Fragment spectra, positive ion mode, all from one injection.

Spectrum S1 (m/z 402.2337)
[402.2350 <1000> <C17H32N5O6+ precursor>; 385.2084 <136> <C17H29N4O6+ loss of NH3>; 289.1507 <215> <C11H21N4O5+>; 271.1841 <81>; 270.1814 <643> <C13H24N3O3+>; 242.1866 <83> <C12H24N3O2+>; 233.1314 <42>; 232.1291 <490> <C9H18N3O4+>; 225.1602 <108> <C12H21N2O2+>; 171.1131 <329> <C8H15N2O2+>; 157.0973 <86> <C7H13N2O2+>; 143.1184 <135> <C7H15N2O+>; 136.0623 <43>; 133.0607 <860> <C4H9N2O3+>; 129.1021 <427> <C6H13N2O+>; 87.0553 <98> <C3H7N2O+>; 86.0965 <719> <C5H12N+>; 72.0807 <661> <C4H10N+>]
Call: C17H32N5O6+; most likely C17H31N5O6 as [M+H]+. No structure assigned. Likely class: Polypeptides. Retention time: 62 s.
Structure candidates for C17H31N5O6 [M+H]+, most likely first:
- CCC(C)C(N)C(=O)NCC(=O)NC(C(=O)NC(CC(N)=O)C(=O)O)C(C)C (in silico), p=0.10
- CC(C)CC(N)C(=O)NCC(=O)NC(C(=O)NC(CC(N)=O)C(=O)O)C(C)C (in silico), p=0.06
- not listed, p=0.84

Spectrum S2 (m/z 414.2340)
[414.2339 <56> <C18H32N5O6+ precursor>; 245.1318 <140>; 244.1290 <1000> <C10H18N3O4+>; 227.1034 <36>; 219.1101 <76>; 147.0764 <240> <C5H11N2O3+>; 143.1180 <93> <C7H15N2O+>; 130.0498 <79> <C5H8NO3+>; 86.0966 <138> <C5H12N+>; 70.0649 <262> <C4H8N+>]
Call: C18H32N5O6+; most likely C18H31N5O6 as [M+H]+. No structure assigned. Likely class: Polypeptides. Retention time: 67 s.
Structure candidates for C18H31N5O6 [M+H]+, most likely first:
- CC(C)CC(NC(=O)CN)C(=O)N1CCCC1C(=O)NC(CCC(N)=O)C(=O)O (in silico), p=0.06
- CCC(C)C(NC(=O)CN)C(=O)N1CCCC1C(=O)NC(CCC(N)=O)C(=O)O (in silico), p=0.05
- not listed, p=0.89

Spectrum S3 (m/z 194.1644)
[194.1648 <597> <C11H20N3+ precursor>; 178.1414 <96>; 177.1385 <1000> <C11H17N2+ loss of NH3>; 169.1334 <103>; 154.0734 <137>; 136.0995 <49>; 135.0916 <143> <C8H11N2+ loss of C3H9N>; 133.0759 <63>; 124.1118 <80> <C8H14N+ loss of C3H6N2>; 123.0889 <89>; 122.0836 <695> <C7H10N2+•>; 121.0757 <258> <C7H9N2+ loss of C4H11N>; 107.0598 <39>; 100.0764 <38>; 98.0599 <87>; 80.0492 <38>; 72.0809 <86> <C4H10N+>; 70.0652 <203> <C4H8N+>]
Call: C11H20N3+; most likely C11H19N3 as [M+H]+. No structure assigned. Retention time: 69 s.

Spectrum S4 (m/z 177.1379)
[177.1383 <1000> <C11H17N2+ precursor>; 147.0911 <40> <C9H11N2+ loss of C2H6>; 136.1116 <87> <C9H14N+ loss of C2H3N>; 135.0916 <137> <C8H11N2+ loss of C3H6>; 133.0757 <41> <C8H9N2+ loss of C3H8>; 130.0651 <70>; 123.0914 <342> <C7H11N2+ loss of C4H6>; 122.0834 <555> <C7H10N2+•>; 121.0754 <214> <C7H9N2+ loss of C4H8>; 80.0498 <31> <C5H6N+ loss of C6H11N>]
Call: Composition C11H17N2+; not identified further. Retention time: 70 s.

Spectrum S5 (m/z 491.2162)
[491.2192 <167> <C20H35N4O8S+ precursor>; 489.2602 <82>; 263.0692 <176>; 244.1300 <50>; 232.0607 <61> <C12H10NO4+>; 230.1564 <103>; 229.1544 <1000>; 229.1009 <60>; 183.1493 <58>; 182.0441 <249> <C8H8NO4+>; 181.0976 <63> <C9H13N2O2+>; 181.0612 <48> <C8H9N2O3+>; 171.0766 <118> <C7H11N2O3+>; 164.0334 <39>; 120.0811 <53>; 101.0233 <88> <C4H5O3+>; 86.0960 <44> <C5H12N+>; 70.0651 <278> <C4H8N+>]
Call: C20H35N4O8S+; most likely C20H34N4O8S as [M+H]+. No structure assigned. Retention time: 88 s.

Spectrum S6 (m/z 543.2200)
[363.0867 <43> <C21H15O6+>; 345.0756 <103> <C21H13O5+>; 335.0892 <34>; 317.0816 <82>; 299.0692 <71> <C20H11O3+>; 284.1078 <159>; 283.1047 <1000> <C14H16N2NaO3+>; 70.0652 <33>]
Call: Composition C28H32N4NaO6+; not identified further. Likely class: Carboxylic acids and derivatives. Retention time: 110 s.

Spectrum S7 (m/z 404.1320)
[404.1324 <164> <C14H23N5O7P+ precursor>; 308.1580 <55>; 213.0162 <41>; 137.0634 <65>; 136.0614 <1000> <C5H6N5+>; 98.9839 <65> <H4O4P+>; 97.0284 <42> <C5H5O2+>; 85.0276 <32>; 70.0657 <38>]
Call: C14H23N5O7P+; most likely C14H22N5O7P as [M+H]+. No structure assigned. Likely class: Purine nucleotides. Retention time: 208 s.
Structure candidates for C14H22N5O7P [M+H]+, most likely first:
- B-Factor, CCCCOP(=O)(O)OC1C(CO)OC(n2cnc3c(N)ncnc32)C1O, p=0.27
- CCCCOC1C(OP(=O)(O)O)C(CO)OC1n1cnc2c(N)ncnc21 (in silico), p=0.04
- CCCCOP(=O)(O)OC1C(O)C(CO)OC1n1cnc2c(N)ncnc21 (in silico), p=0.03
- not listed, p=0.66

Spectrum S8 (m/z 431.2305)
[431.2318 <1000> <C19H35N4O5S+ precursor>; 429.2645 <55>; 342.1844 <187> <C16H28N3O3S+ loss of C3H7NO2>; 300.1917 <215> <C14H26N3O4+>; 263.1398 <103>; 245.1295 <57>; 229.1004 <127>; 213.1597 <51> <C11H21N2O2+>; 211.1434 <127>; 203.1401 <118>; 201.1040 <108>; 183.1485 <372>; 129.1019 <55> <C6H13N2O+>; 104.0523 <465> <C4H10NS+>; 86.0960 <381> <C5H12N+>; 84.0808 <52> <C5H10N+>; 72.0806 <53> <C4H10N+>; 70.0650 <531> <C4H8N+>]
Call: C19H35N4O5S+; most likely C19H34N4O5S as [M+H]+. No structure assigned. Likely class: Polypeptides. Retention time: 208 s.
Structure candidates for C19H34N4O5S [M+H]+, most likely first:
- CSCCC(N)C(=O)N1CCCC1C(=O)NC(CC(C)C)C(=O)NC(C)C(=O)O (in silico), p=0.06
- CCC(C)C(NC(=O)C1CCCN1C(=O)C(N)CCSC)C(=O)NC(C)C(=O)O (in silico), p=0.04
- not listed, p=0.90

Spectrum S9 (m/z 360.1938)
[360.1950 <816> <C16H30N3O4S+ precursor>; 245.1282 <63> <C14H17N2O2+>; 230.1579 <110>; 229.1545 <1000>; 229.1004 <156> <C10H17N2O2S+>; 217.1336 <44> <C13H17N2O+>; 201.1052 <97> <C9H17N2OS+>; 183.1493 <34>; 181.0970 <42> <C9H13N2O2+>; 132.1015 <30>; 120.0809 <38>; 116.0703 <34>; 104.0528 <306> <C4H10NS+>; 98.0601 <32>; 86.0965 <34>; 71.0687 <33>; 70.0651 <660> <C4H8N+>]
Call: C16H30N3O4S+; most likely C16H29N3O4S as [M+H]+. No structure assigned. Retention time: 219 s.
Structure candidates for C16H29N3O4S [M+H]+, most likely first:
- Met-Pro-Ile, CCC(C)C(NC(=O)C1CCCN1C(=O)C(N)CCSC)C(=O)O, p=0.19
- Met-Pro-Leu, CSCCC(N)C(=O)N1CCCC1C(=O)NC(CC(C)C)C(=O)O, p=0.08
- Met-Ile-Pro, CCC(C)C(NC(=O)C(N)CCSC)C(=O)N1CCCC1C(=O)O, p=0.07
- Met-Leu-Pro, CSCCC(N)C(=O)NC(CC(C)C)C(=O)N1CCCC1C(=O)O, p=0.03
- not listed, p=0.63

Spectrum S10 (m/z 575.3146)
[575.3156 <1000> <C26H44N6NaO7+ precursor>; 530.2961 <182>; 448.2621 <74>; 447.2585 <334>; 350.2053 <105>; 331.1605 <65>; 304.2001 <93>; 251.1495 <83> <C12H19N4O2+>; 244.1289 <84> <C10H18N3O4+>; 229.1552 <69>; 223.1550 <188> <C11H19N4O+>; 217.1332 <66> <C13H17N2O+>; 211.1444 <76>; 183.1488 <148>; 178.1332 <66> <C10H16N3+>; 120.0804 <75>; 110.0712 <159> <C5H8N3+>; 70.0650 <192> <C4H8N+>]
Call: C26H44N6NaO7+; most likely C26H44N6O7 as [M+Na]+. No structure assigned. Retention time: 232 s.
Structure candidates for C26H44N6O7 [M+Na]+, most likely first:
- CC(C)CC(N)C(=O)N1CCCC1C(=O)NC(C(=O)N1CCCC1C(=O)NC(CCC(N)=O)C(=O)O)C(C)C, p=0.18
- not listed, p=0.82

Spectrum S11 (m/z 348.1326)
[348.1342 <1000> <C20H18N3O3+ precursor>; 332.1106 <45>; 331.1087 <227>; 313.0966 <52> <C20H13N2O2+ loss of H2O + NH3>; 303.1165 <43>; 302.1306 <61>; 287.1186 <74>; 285.1038 <62>; 276.1205 <76>; 275.1166 <469> <C18H15N2O+ loss of C2H3NO2>; 274.1104 <732> <C18H14N2O+•>; 273.1028 <33> <C18H13N2O+ loss of C2H5NO2>; 247.1180 <41>; 246.1147 <201> <C17H14N2+•>; 245.1075 <126> <C17H13N2+>; 110.0710 <48> <C5H8N3+>; 86.0963 <40>; 70.0649 <79> <C4H8N+>]
Call: C20H18N3O3+; most likely C20H17N3O3 as [M+H]+. No structure assigned. Likely class: Carboxylic acids and derivatives. Retention time: 239 s.

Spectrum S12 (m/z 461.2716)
[461.2747 <1000> <C22H38N4NaO5+ precursor>; 459.2627 <242>; 364.2213 <186>; 361.1962 <49>; 360.1923 <139> <C19H26N3O4+>; 348.1903 <114> <C18H26N3O4+>; 318.2170 <74>; 263.1396 <181>; 251.1374 <236> <C13H19N2O3+>; 197.1297 <131>; 183.1498 <79>; 169.1333 <59> <C9H17N2O+>; 138.0528 <66> <C5H9NNaO2+>; 110.0714 <57> <C5H8N3+>; 104.0530 <53>; 98.0602 <43> <C5H8NO+>; 86.0964 <74> <C5H12N+>; 70.0651 <326> <C4H8N+>]
Call: C22H38N4NaO5+; most likely C22H38N4O5 as [M+Na]+. No structure assigned. Likely class: Polypeptides. Retention time: 279 s.

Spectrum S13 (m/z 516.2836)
[516.2841 <1000> <C23H42N5O6S+ precursor>; 342.1840 <130> <C16H28N3O3S+>; 288.1921 <107>; 245.1263 <62>; 244.1284 <84> <C10H18N3O4+>; 229.1001 <300>; 217.1361 <228> <C10H21N2OS+>; 202.1068 <70>; 201.1052 <655> <C9H17N2OS+>; 175.1070 <59> <C7H15N2O3+>; 172.1152 <68> <C9H18NS+>; 154.1051 <57>; 153.1018 <646> <C8H13N2O+>; 129.1015 <75> <C6H13N2O+>; 120.0803 <53>; 104.0524 <85> <C4H10NS+>; 86.0962 <215> <C5H12N+>; 70.0649 <381> <C4H8N+>]
Call: C23H42N5O6S+; most likely C23H41N5O6S as [M+H]+. No structure assigned. Likely class: Polypeptides. Retention time: 284 s.
Structure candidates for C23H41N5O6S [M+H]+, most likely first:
- CSCCC(NC(=O)C1CCCN1)C(=O)NC(CC(C)C)C(=O)NCC(=O)NC(C(=O)O)C(C)C (in silico), p=0.13
- CCC(C)C(NC(=O)C(CCSC)NC(=O)C1CCCN1)C(=O)NCC(=O)NC(C(=O)O)C(C)C (in silico), p=0.03
- not listed, p=0.84

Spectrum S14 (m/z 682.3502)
[682.3494 <1000> <C38H45FN7O4+ precursor>; 577.7826 <37>; 577.2817 <39> <C35H37N4O4+>; 530.2982 <99>; 499.2546 <38> <C35H32FN2+>; 363.1781 <63> <C16H23N6O4+>; 337.2237 <39>; 278.1510 <36>; 266.1233 <44> <C11H16N5O3+>; 235.1188 <87>; 230.1134 <41>; 229.1532 <93>; 211.1435 <109>; 207.1238 <65>; 183.1488 <132>; 155.0821 <65> <C4H12FN2O3+>; 110.0712 <126>; 70.0647 <78> <C4H8N+>]
Call: Formula only (level 4): C38H44FN7O4, [M+H]+. Retention time: 303 s.

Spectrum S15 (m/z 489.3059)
[489.3076 <1000> <C26H41N4O5+ precursor>; 376.2225 <177> <C20H30N3O4+>; 326.2085 <91>; 324.2289 <110>; 279.1720 <130> <C18H21N3+•>; 229.1549 <128>; 217.1335 <54> <C13H17N2O+>; 211.1437 <345>; 203.1030 <94> <C8H15N2O4+>; 184.1522 <113>; 183.1491 <884>; 129.1019 <45> <C6H13N2O+>; 126.0545 <47> <C6H8NO2+>; 120.0812 <125>; 116.0704 <68> <C5H10NO2+>; 98.0595 <44> <C5H8NO+>; 86.0964 <558> <C5H12N+>; 70.0652 <804> <C4H8N+>]
Call: C26H41N4O5+; most likely C26H40N4O5 as [M+H]+. No structure assigned. Likely class: Polypeptides. Retention time: 346 s.
Structure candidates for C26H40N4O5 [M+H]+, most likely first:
- CCC(C)C(NC(=O)C(NC(=O)C1CCCN1C(=O)C(N)Cc1ccccc1)C(C)CC)C(=O)O (in silico), p=0.08
- CCC(C)C(NC(=O)C1CCCN1C(=O)C(N)Cc1ccccc1)C(=O)NC(CC(C)C)C(=O)O (in silico), p=0.04
- CCC(C)C(NC(=O)C(CC(C)C)NC(=O)C1CCCN1C(=O)C(N)Cc1ccccc1)C(=O)O (in silico), p=0.03
- not listed, p=0.85

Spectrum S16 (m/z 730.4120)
[730.4123 <1000> <C36H56N7O9+ precursor>; 728.4297 <139>; 530.2982 <147>; 429.2712 <115>; 284.1395 <189> <C16H18N3O2+>; 245.1267 <336>; 229.1549 <175>; 227.1041 <135> <C11H11N6+>; 217.1336 <208> <C13H17N2O+>; 212.1460 <101>; 211.1437 <638>; 184.1528 <102>; 183.1491 <714>; 155.0813 <419> <C7H11N2O2+>; 127.0858 <162> <C6H11N2O+>; 120.0805 <152>; 86.0965 <189> <C5H12N+>; 70.0651 <477> <C4H8N+>]
Call: C36H56N7O9+; most likely C36H55N7O9 as [M+H]+. No structure assigned. Likely class: Polypeptides. Retention time: 356 s.

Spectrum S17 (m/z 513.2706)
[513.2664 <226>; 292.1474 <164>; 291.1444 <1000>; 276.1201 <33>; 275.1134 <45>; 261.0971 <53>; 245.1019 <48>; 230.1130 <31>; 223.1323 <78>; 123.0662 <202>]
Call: Unassigned. Retention time: 553 s.

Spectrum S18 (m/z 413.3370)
[413.3384 <549> <C23H45N2O4+ precursor>; 395.3285 <243>; 377.3156 <57> <C23H41N2O2+ loss of 2 H2O>; 135.0803 <91> <C9H11O+>; 133.0982 <55>; 120.0886 <61>; 119.0856 <1000> <C9H11+>; 116.0707 <250> <C5H10NO2+>; 115.0867 <612> <C5H11N2O+>; 113.0699 <38>; 107.0854 <63> <C8H11+>; 70.0652 <337> <C4H8N+>]
Call: C23H45N2O4+; most likely C23H44N2O4 as [M+H]+. No structure assigned. Likely class: Carboxylic acids and derivatives. Retention time: 637 s.

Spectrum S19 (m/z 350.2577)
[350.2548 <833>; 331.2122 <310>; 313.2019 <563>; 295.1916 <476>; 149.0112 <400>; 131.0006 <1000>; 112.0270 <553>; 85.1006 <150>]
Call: Unknown. Retention time: 883 s.

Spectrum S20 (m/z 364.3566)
[364.3576 <1000> <C24H46NO+ precursor>; 282.2826 <25>; 128.1069 <24> <C7H14NO+>; 121.1008 <26> <C9H13+>; 114.0911 <48> <C6H12NO+>; 111.1167 <40> <C8H15+>; 111.0803 <33> <C7H11O+>; 109.1011 <30> <C8H13+>; 107.0862 <42> <C8H11+>; 100.0758 <50> <C5H10NO+>; 97.1009 <100> <C7H13+>; 97.0653 <31> <C6H9O+>; 95.0856 <44> <C7H11+>; 93.0695 <26> <C7H9+>; 86.0599 <28> <C4H8NO+>; 83.0855 <132> <C6H11+>; 81.0699 <33> <C6H9+>; 69.0700 <40> <C5H9+>]
Call: C24H46NO+; most likely C24H45NO as [M+H]+. No structure assigned. Retention time: 1064 s.

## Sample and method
Organism: Burkholderia
Mass spectrometer: impact
Extract: solid-phase extraction
Strain: Burkholderia multivorans CF-2
Time: 48 h
Medium: LB
Study: Burkholderia trimethoprim LB
